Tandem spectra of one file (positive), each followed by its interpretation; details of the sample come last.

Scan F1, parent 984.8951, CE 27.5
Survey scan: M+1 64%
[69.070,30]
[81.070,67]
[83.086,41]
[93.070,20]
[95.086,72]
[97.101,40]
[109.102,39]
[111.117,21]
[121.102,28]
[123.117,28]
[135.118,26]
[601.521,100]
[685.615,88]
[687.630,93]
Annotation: triacylglycerol; TG 60:4; C63H114O6; [M+NH4]+. Elutes at 21.7 min.
Peaks: 69.070 C5H9+ | 81.070 C6H9+ | 83.086 C6H11+ | 93.070 C7H9+ | 95.086 C7H11+ | 97.101 C7H13+ | 109.102 C8H13+ | 111.117 C8H15+ | 121.102 C9H13+ | 123.117 C9H15+ | 135.118 C10H15+ | 601.521 C39H69O4+ | 685.615 C45H81O4+ | 687.630 C45H83O4+

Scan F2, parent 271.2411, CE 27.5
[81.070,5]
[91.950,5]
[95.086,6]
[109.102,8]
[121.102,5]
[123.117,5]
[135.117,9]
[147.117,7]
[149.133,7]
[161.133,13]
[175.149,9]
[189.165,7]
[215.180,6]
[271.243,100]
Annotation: Ion formula C20H31+; adduct and structure open. (p = 1.00). Elutes at 21.6 min.
Peaks: 81.070 C6H9+ | 95.086 C7H11+ | 109.102 C8H13+ | 121.102 C9H13+ | 123.117 C9H15+ | 135.117 C10H15+ | 147.117 C11H15+ | 149.133 C11H17+ | 161.133 C12H17+ | 175.149 C13H19+ (C7H12 lost) | 189.165 C14H21+ (C6H10 lost) | 215.180 C16H23+ (C4H8 lost) | 271.243 precursor

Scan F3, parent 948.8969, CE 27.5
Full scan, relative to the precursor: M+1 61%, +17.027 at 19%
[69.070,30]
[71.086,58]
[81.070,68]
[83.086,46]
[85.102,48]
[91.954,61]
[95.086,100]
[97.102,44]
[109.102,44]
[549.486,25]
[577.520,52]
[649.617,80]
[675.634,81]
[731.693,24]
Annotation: Lipid: TG 57:1 (C60H114O6, [M+NH4]+). Sum composition; the individual chains are not resolved. Elutes at 22.2 min.
Peaks: 69.070 C5H9+ | 71.086 C5H11+ | 81.070 C6H9+ | 83.086 C6H11+ | 85.102 C6H13+ | 95.086 C7H11+ | 97.102 C7H13+ | 109.102 C8H13+ | 549.486 C35H65O4+ | 577.520 C37H69O4+ | 649.617 C42H81O4+ | 675.634 C44H83O4+ | 731.693 C48H91O4+

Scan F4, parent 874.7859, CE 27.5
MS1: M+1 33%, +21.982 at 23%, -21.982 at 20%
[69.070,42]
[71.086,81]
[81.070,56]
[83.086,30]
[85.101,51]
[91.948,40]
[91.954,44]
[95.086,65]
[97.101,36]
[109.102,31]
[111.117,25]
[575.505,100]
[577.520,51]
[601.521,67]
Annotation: Lipid: TG 52:3 (C55H100O6, [M+NH4]+). Sum composition; the individual chains are not resolved. Elutes at 21.8 min.
Peaks: 69.070 C5H9+ | 71.086 C5H11+ | 81.070 C6H9+ | 83.086 C6H11+ | 85.101 C6H13+ | 95.086 C7H11+ | 97.101 C7H13+ | 109.102 C8H13+ | 111.117 C8H15+ | 575.505 C37H67O4+ | 577.520 C37H69O4+ | 601.521 C39H69O4+

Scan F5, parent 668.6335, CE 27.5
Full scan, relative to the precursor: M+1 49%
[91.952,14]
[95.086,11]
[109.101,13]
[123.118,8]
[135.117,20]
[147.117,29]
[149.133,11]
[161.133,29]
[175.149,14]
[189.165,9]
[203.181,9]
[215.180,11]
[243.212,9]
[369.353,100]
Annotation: Lipid: CE 18:1 (C45H78O2, [M+NH4]+). Double-bond position and branching are not determined. Elutes at 22.0 min.
Peaks: 95.086 C7H11+ | 109.101 C8H13+ | 123.118 C9H15+ | 135.117 C10H15+ | 147.117 C11H15+ | 149.133 C11H17+ | 161.133 C12H17+ | 175.149 C13H19+ | 189.165 C14H21+ | 203.181 C15H23+ | 215.180 C16H23+ | 243.212 C18H27+ | 369.353 C27H45+

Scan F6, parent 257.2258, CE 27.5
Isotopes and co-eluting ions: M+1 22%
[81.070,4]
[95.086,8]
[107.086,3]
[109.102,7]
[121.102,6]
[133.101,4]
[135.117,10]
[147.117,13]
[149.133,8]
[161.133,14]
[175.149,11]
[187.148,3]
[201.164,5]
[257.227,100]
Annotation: Ion formula C19H29+; adduct and structure open. Likely class: Steroids and steroid derivatives. (p = 1.00). Elutes at 21.9 min.
Peaks: 81.070 C6H9+ | 95.086 C7H11+ | 107.086 C8H11+ | 109.102 C8H13+ | 121.102 C9H13+ | 133.101 C10H13+ | 135.117 C10H15+ | 147.117 C11H15+ | 149.133 C11H17+ | 161.133 C12H17+ (C7H12 lost) | 175.149 C13H19+ (C6H10 lost) | 187.148 C14H19+ (C5H10 lost) | 201.164 C15H21+ (C4H8 lost) | 257.227 precursor
Structure candidates, most likely first: Androstane-3,17-diol, CC12CCC3C(CCC4CC(O)CCC43C)C1CCC2O as [M+H-2H2O]+, p=0.17 | CC12CCCC1C1CC=C3CC(O)CCC3(C)C1CC2 as [M+H-H2O]+, p=0.09 | CC12CCCC=C1CCC1C2CCC2(C)C(O)CCC12 as [M+H-H2O]+, p=0.09 | none of these, p=0.65

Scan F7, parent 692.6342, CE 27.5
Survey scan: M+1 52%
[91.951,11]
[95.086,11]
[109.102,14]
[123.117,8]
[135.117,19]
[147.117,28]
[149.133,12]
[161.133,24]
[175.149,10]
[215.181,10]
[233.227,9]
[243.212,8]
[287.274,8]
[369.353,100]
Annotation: [M+NH4]+ of CE 20:3, C47H78O2 (rule-based lipid annotation). Elutes at 21.8 min.
Peaks: 95.086 C7H11+ | 109.102 C8H13+ | 123.117 C9H15+ | 135.117 C10H15+ | 147.117 C11H15+ | 149.133 C11H17+ | 161.133 C12H17+ | 175.149 C13H19+ | 215.181 C16H23+ | 233.227 C17H29+ | 243.212 C18H27+ | 287.274 C21H35+ | 369.353 C27H45+

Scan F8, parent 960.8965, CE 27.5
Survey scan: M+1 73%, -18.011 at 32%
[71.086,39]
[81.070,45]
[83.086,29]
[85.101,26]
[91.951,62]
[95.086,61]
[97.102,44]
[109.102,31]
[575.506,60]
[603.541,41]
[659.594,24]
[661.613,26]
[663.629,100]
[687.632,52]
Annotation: Level 3: TG 58:2 | C61H114O6 | [M+NH4]+. Sum composition; the individual chains are not resolved. Elutes at 22.2 min.
Peaks: 71.086 C5H11+ | 81.070 C6H9+ | 83.086 C6H11+ | 85.101 C6H13+ | 95.086 C7H11+ | 97.102 C7H13+ | 109.102 C8H13+ | 575.506 C37H67O4+ | 603.541 C39H71O4+ | 661.613 C43H81O4+ | 663.629 C43H83O4+ | 687.632 C45H83O4+

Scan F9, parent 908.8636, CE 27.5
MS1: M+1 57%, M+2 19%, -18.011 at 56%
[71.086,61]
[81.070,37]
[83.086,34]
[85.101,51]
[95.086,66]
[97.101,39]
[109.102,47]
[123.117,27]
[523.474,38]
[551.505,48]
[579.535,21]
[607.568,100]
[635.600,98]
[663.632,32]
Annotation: [M+NH4]+ of TG 54:0, C57H110O6 (rule-based lipid annotation). Sum composition; the individual chains are not resolved. Elutes at 22.0 min.
Peaks: 71.086 C5H11+ | 81.070 C6H9+ | 83.086 C6H11+ | 85.101 C6H13+ | 95.086 C7H11+ | 97.101 C7H13+ | 109.102 C8H13+ | 123.117 C9H15+ | 523.474 C33H63O4+ | 551.505 C35H67O4+ | 579.535 C37H71O4+ | 607.568 C39H75O4+ | 635.600 C41H79O4+ | 663.632 C43H83O4+

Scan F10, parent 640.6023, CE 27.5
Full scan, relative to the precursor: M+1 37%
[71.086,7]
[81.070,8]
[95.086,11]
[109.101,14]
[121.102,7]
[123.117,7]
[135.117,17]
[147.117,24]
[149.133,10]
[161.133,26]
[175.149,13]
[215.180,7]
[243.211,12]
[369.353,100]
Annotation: CE 16:1, C43H74O2, [M+NH4]+; cholesteryl ester by its class-specific fragments. Elutes at 21.6 min.
Peaks: 71.086 C5H11+ | 81.070 C6H9+ | 95.086 C7H11+ | 109.101 C8H13+ | 121.102 C9H13+ | 123.117 C9H15+ | 135.117 C10H15+ | 147.117 C11H15+ | 149.133 C11H17+ | 161.133 C12H17+ | 175.149 C13H19+ | 215.180 C16H23+ | 243.211 C18H27+ | 369.353 C27H45+

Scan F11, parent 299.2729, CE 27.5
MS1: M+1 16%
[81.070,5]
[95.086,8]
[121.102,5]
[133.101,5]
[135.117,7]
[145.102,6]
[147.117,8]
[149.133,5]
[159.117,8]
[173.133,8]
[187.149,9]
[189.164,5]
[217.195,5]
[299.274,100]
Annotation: Ion formula C22H35+; adduct and structure open. (p = 0.98). Elutes at 21.6 min.
Peaks: 81.070 C6H9+ | 95.086 C7H11+ | 121.102 C9H13+ | 133.101 C10H13+ | 135.117 C10H15+ | 145.102 C11H13+ | 147.117 C11H15+ | 149.133 C11H17+ | 159.117 C12H15+ | 173.133 C13H17+ | 187.149 C14H19+ | 189.164 C14H21+ | 217.195 C16H25+ (C6H10 lost) | 299.274 precursor

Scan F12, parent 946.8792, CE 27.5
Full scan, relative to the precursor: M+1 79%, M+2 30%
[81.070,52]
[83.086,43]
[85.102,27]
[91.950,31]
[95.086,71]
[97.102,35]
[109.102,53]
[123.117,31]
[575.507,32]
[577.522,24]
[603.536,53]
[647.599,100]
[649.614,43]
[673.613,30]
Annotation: Lipid: TG 57:2 (C60H112O6, [M+NH4]+). Only the total of carbons and double bonds is known. Elutes at 21.8 min.
Peaks: 81.070 C6H9+ | 83.086 C6H11+ | 85.102 C6H13+ | 95.086 C7H11+ | 97.102 C7H13+ | 109.102 C8H13+ | 123.117 C9H15+ | 575.507 C37H67O4+ | 577.522 C37H69O4+ | 603.536 C39H71O4+ | 647.599 C42H79O4+ | 649.614 C42H81O4+ | 673.613 C44H81O4+

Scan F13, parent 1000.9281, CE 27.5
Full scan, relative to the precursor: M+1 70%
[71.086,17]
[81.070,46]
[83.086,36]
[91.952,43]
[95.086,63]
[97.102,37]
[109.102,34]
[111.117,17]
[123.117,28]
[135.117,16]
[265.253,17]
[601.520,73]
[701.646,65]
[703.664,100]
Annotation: [M+NH4]+ of TG 61:3, C64H118O6 (rule-based lipid annotation). Elutes at 22.2 min.
Peaks: 71.086 C5H11+ | 81.070 C6H9+ | 83.086 C6H11+ | 95.086 C7H11+ | 97.102 C7H13+ | 109.102 C8H13+ | 111.117 C8H15+ | 123.117 C9H15+ | 135.117 C10H15+ | 265.253 C18H33O+ | 601.520 C39H69O4+ | 701.646 C46H85O4+ | 703.664 C46H87O4+

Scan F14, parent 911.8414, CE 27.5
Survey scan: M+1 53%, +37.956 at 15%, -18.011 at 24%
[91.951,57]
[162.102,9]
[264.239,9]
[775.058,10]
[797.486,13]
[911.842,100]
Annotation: No annotation. Elutes at 22.3 min.

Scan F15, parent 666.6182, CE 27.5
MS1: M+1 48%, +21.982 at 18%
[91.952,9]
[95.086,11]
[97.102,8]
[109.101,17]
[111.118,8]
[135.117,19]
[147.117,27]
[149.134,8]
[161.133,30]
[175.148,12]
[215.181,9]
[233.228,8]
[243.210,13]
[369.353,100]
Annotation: [M+NH4]+ of CE 18:2, C45H76O2 (rule-based lipid annotation). Elutes at 22.0 min.
Peaks: 95.086 C7H11+ | 97.102 C7H13+ | 109.101 C8H13+ | 111.118 C8H15+ | 135.117 C10H15+ | 147.117 C11H15+ | 149.134 C11H17+ | 161.133 C12H17+ | 175.148 C13H19+ | 215.181 C16H23+ | 233.228 C17H29+ | 243.210 C18H27+ | 369.353 C27H45+

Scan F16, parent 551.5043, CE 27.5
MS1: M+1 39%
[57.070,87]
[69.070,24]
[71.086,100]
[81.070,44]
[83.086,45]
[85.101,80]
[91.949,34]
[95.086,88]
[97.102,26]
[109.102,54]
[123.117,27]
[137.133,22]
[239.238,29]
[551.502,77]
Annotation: Ion formula C35H67O4+; adduct and structure open. Likely class: Glycerolipids. (p = 1.00). Elutes at 22.2 min.
Peaks: 57.070 C4H9+ | 69.070 C5H9+ | 71.086 C5H11+ | 81.070 C6H9+ | 83.086 C6H11+ | 85.101 C6H13+ | 95.086 C7H11+ | 97.102 C7H13+ | 109.102 C8H13+ | 123.117 C9H15+ | 137.133 C10H17+ | 239.238 C16H31O+ | 551.502 precursor

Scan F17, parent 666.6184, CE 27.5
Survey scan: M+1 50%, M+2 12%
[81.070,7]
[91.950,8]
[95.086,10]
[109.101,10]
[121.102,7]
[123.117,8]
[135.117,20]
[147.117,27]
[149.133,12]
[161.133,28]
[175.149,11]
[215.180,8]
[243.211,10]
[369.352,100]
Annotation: Lipid: CE 18:2 (C45H76O2, [M+NH4]+). The chain is known only by its carbons and double bonds. Elutes at 21.6 min.
Peaks: 81.070 C6H9+ | 95.086 C7H11+ | 109.101 C8H13+ | 121.102 C9H13+ | 123.117 C9H15+ | 135.117 C10H15+ | 147.117 C11H15+ | 149.133 C11H17+ | 161.133 C12H17+ | 175.149 C13H19+ | 215.180 C16H23+ | 243.211 C18H27+ | 369.352 C27H45+

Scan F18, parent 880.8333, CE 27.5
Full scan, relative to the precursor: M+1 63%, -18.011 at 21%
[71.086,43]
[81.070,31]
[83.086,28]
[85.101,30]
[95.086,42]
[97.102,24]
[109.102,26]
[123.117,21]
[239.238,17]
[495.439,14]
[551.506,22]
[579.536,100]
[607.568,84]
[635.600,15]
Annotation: Lipid: TG 52:0 (C55H106O6, [M+NH4]+). Sum composition; the individual chains are not resolved. Elutes at 21.7 min.
Peaks: 71.086 C5H11+ | 81.070 C6H9+ | 83.086 C6H11+ | 85.101 C6H13+ | 95.086 C7H11+ | 97.102 C7H13+ | 109.102 C8H13+ | 123.117 C9H15+ | 239.238 C16H31O+ | 495.439 C31H59O4+ | 551.506 C35H67O4+ | 579.536 C37H71O4+ | 607.568 C39H75O4+ | 635.600 C41H79O4+

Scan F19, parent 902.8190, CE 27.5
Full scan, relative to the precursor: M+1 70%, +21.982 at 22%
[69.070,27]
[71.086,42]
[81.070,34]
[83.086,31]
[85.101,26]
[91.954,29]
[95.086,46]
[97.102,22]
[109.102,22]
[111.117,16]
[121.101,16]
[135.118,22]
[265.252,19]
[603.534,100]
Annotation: triacylglycerol; TG 54:3; C57H104O6; [M+NH4]+. Elutes at 22.2 min.
Peaks: 69.070 C5H9+ | 71.086 C5H11+ | 81.070 C6H9+ | 83.086 C6H11+ | 85.101 C6H13+ | 95.086 C7H11+ | 97.102 C7H13+ | 109.102 C8H13+ | 111.117 C8H15+ | 121.101 C9H13+ | 135.118 C10H15+ | 265.252 C18H33O+ | 603.534 C39H71O4+

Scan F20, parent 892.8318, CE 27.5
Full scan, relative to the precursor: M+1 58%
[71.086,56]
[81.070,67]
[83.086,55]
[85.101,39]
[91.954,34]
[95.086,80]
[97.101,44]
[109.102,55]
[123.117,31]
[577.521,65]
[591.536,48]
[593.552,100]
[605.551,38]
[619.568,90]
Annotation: [M+NH4]+ of TG 53:1, C56H106O6 (rule-based lipid annotation). Only the total of carbons and double bonds is known. Elutes at 21.6 min.
Peaks: 71.086 C5H11+ | 81.070 C6H9+ | 83.086 C6H11+ | 85.101 C6H13+ | 95.086 C7H11+ | 97.101 C7H13+ | 109.102 C8H13+ | 123.117 C9H15+ | 577.521 C37H69O4+ | 591.536 C38H71O4+ | 593.552 C38H73O4+ | 605.551 C39H73O4+ | 619.568 C40H75O4+

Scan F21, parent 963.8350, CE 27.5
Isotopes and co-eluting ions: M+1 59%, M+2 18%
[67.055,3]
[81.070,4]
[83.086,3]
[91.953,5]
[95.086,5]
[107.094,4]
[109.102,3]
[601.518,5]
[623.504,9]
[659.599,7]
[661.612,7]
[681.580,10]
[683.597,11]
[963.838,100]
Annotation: C61H112NaO6+; most likely C61H112O6 as [M+Na]+. No structure assigned. Likely class: Glycerolipids. (p = 0.92). Elutes at 21.7 min.
Peaks: 67.055 C5H7+ | 81.070 C6H9+ | 83.086 C6H11+ | 95.086 C7H11+ | 109.102 C8H13+ | 623.504 C39H68NaO4+ | 963.838 precursor

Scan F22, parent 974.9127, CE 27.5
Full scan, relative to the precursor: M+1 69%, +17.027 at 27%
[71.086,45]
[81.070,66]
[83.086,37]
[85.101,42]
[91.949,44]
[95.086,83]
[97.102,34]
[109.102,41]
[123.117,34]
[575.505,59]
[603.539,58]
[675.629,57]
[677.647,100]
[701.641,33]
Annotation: Lipid: TG 59:2 (C62H116O6, [M+NH4]+). Elutes at 22.2 min.
Peaks: 71.086 C5H11+ | 81.070 C6H9+ | 83.086 C6H11+ | 85.101 C6H13+ | 95.086 C7H11+ | 97.102 C7H13+ | 109.102 C8H13+ | 123.117 C9H15+ | 575.505 C37H67O4+ | 603.539 C39H71O4+ | 675.629 C44H83O4+ | 677.647 C44H85O4+ | 701.641 C46H85O4+

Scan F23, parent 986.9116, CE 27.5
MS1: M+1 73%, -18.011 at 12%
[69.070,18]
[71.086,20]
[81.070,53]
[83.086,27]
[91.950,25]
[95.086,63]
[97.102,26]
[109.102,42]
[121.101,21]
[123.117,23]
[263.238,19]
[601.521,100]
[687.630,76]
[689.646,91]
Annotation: Lipid: TG 60:3 (C63H116O6, [M+NH4]+). Elutes at 22.1 min.
Peaks: 69.070 C5H9+ | 71.086 C5H11+ | 81.070 C6H9+ | 83.086 C6H11+ | 95.086 C7H11+ | 97.102 C7H13+ | 109.102 C8H13+ | 121.101 C9H13+ | 123.117 C9H15+ | 263.238 C18H31O+ | 601.521 C39H69O4+ | 687.630 C45H83O4+ | 689.646 C45H85O4+

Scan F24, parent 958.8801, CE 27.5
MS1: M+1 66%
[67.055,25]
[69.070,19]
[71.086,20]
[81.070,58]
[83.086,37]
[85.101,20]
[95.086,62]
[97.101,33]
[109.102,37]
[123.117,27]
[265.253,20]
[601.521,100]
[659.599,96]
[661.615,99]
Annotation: triacylglycerol; TG 58:3; C61H112O6; [M+NH4]+. Elutes at 21.8 min.
Peaks: 67.055 C5H7+ | 69.070 C5H9+ | 71.086 C5H11+ | 81.070 C6H9+ | 83.086 C6H11+ | 85.101 C6H13+ | 95.086 C7H11+ | 97.101 C7H13+ | 109.102 C8H13+ | 123.117 C9H15+ | 265.253 C18H33O+ | 601.521 C39H69O4+ | 659.599 C43H79O4+ | 661.615 C43H81O4+

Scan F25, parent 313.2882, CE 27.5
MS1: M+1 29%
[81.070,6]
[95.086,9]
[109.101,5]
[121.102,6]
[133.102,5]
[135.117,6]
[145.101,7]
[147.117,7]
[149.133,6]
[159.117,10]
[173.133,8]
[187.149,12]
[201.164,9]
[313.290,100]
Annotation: Ion formula C23H37+; adduct and structure open. (p = 0.90). Elutes at 21.9 min.
Peaks: 81.070 C6H9+ | 95.086 C7H11+ | 109.101 C8H13+ | 121.102 C9H13+ | 133.102 C10H13+ | 135.117 C10H15+ | 145.101 C11H13+ | 147.117 C11H15+ | 149.133 C11H17+ | 159.117 C12H15+ | 173.133 C13H17+ | 187.149 C14H19+ | 201.164 C15H21+ | 313.290 precursor

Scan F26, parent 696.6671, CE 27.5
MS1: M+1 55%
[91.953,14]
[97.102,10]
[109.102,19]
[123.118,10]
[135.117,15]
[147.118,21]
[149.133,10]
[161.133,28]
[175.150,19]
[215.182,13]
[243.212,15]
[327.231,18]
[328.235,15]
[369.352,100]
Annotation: CE 20:1, C47H82O2, [M+NH4]+; cholesteryl ester by its class-specific fragments. Elutes at 22.3 min.
Peaks: 97.102 C7H13+ | 109.102 C8H13+ | 123.118 C9H15+ | 135.117 C10H15+ | 147.118 C11H15+ | 149.133 C11H17+ | 161.133 C12H17+ | 175.150 C13H19+ | 215.182 C16H23+ | 243.212 C18H27+ | 327.231 C22H31O2+ | 369.352 C27H45+

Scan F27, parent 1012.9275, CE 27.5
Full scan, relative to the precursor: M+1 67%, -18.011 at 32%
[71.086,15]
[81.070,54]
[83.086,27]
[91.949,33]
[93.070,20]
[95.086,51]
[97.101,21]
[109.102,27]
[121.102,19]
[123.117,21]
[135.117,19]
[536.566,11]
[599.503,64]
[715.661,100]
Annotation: Lipid: TG 62:4 (C65H118O6, [M+NH4]+). Elutes at 22.1 min.
Peaks: 71.086 C5H11+ | 81.070 C6H9+ | 83.086 C6H11+ | 93.070 C7H9+ | 95.086 C7H11+ | 97.101 C7H13+ | 109.102 C8H13+ | 121.102 C9H13+ | 123.117 C9H15+ | 135.117 C10H15+ | 599.503 C39H67O4+ | 715.661 C47H87O4+

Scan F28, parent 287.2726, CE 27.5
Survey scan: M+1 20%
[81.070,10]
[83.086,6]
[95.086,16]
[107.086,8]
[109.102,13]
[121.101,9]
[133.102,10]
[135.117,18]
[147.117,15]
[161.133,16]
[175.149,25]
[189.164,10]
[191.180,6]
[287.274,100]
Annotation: Ion formula C21H35+; adduct and structure open. (p = 0.99). Elutes at 21.9 min.
Peaks: 81.070 C6H9+ | 83.086 C6H11+ | 95.086 C7H11+ | 107.086 C8H11+ | 109.102 C8H13+ | 121.101 C9H13+ | 133.102 C10H13+ | 135.117 C10H15+ | 147.117 C11H15+ | 161.133 C12H17+ | 175.149 C13H19+ | 189.164 C14H21+ (C7H14 lost) | 191.180 C14H23+ (C7H12 lost) | 287.274 precursor

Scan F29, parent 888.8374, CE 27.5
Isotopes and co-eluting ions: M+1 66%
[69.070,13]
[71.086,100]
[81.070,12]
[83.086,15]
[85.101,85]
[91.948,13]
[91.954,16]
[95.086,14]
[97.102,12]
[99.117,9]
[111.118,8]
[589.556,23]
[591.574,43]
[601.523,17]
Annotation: Tentative composition C57H110NO5+. Elutes at 21.7 min.
Peaks: 69.070 C5H9+ | 71.086 C5H11+ | 81.070 C6H9+ | 83.086 C6H11+ | 85.101 C6H13+ | 95.086 C7H11+ | 97.102 C7H13+ | 99.117 C7H15+ | 111.118 C8H15+ | 589.556 C39H73O3+ | 591.574 C39H75O3+

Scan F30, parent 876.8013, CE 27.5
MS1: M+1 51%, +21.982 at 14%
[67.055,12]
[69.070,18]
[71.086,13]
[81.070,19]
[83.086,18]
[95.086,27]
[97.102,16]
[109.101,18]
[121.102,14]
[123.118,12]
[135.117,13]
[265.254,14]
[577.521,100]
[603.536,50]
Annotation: Level 3: TG 52:2 | C55H102O6 | [M+NH4]+. Elutes at 21.7 min.
Peaks: 67.055 C5H7+ | 69.070 C5H9+ | 71.086 C5H11+ | 81.070 C6H9+ | 83.086 C6H11+ | 95.086 C7H11+ | 97.102 C7H13+ | 109.101 C8H13+ | 121.102 C9H13+ | 123.118 C9H15+ | 135.117 C10H15+ | 265.254 C18H33O+ | 577.521 C37H69O4+ | 603.536 C39H71O4+

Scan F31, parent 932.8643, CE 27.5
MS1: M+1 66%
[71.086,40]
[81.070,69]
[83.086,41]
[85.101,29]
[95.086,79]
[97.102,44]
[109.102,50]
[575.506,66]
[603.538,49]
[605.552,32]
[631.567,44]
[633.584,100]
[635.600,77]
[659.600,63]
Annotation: Lipid: TG 56:2 (C59H110O6, [M+NH4]+). Only the total of carbons and double bonds is known. Elutes at 21.7 min.
Peaks: 71.086 C5H11+ | 81.070 C6H9+ | 83.086 C6H11+ | 85.101 C6H13+ | 95.086 C7H11+ | 97.102 C7H13+ | 109.102 C8H13+ | 575.506 C37H67O4+ | 603.538 C39H71O4+ | 605.552 C39H73O4+ | 631.567 C41H75O4+ | 633.584 C41H77O4+ | 635.600 C41H79O4+ | 659.600 C43H79O4+

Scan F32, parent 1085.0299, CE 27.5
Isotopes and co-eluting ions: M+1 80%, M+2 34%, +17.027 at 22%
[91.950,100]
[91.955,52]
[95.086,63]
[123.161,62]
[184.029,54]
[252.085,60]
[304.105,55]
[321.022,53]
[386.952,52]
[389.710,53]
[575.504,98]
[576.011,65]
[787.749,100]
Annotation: Not annotated. Elutes at 23.0 min.

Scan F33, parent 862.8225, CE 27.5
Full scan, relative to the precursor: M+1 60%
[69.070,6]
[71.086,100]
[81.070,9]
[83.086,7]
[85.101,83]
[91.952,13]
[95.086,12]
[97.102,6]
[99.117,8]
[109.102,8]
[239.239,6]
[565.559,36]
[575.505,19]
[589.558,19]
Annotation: Tentative composition C55H108NO5+. Elutes at 21.7 min.
Peaks: 69.070 C5H9+ | 71.086 C5H11+ | 81.070 C6H9+ | 83.086 C6H11+ | 85.101 C6H13+ | 95.086 C7H11+ | 97.102 C7H13+ | 99.117 C7H15+ | 109.102 C8H13+ | 239.239 C16H31O+ | 565.559 C37H73O3+ | 589.558 C39H73O3+

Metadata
Instrument: Thermo Q Exactive Orbitrap
Run type: pooled QC
Run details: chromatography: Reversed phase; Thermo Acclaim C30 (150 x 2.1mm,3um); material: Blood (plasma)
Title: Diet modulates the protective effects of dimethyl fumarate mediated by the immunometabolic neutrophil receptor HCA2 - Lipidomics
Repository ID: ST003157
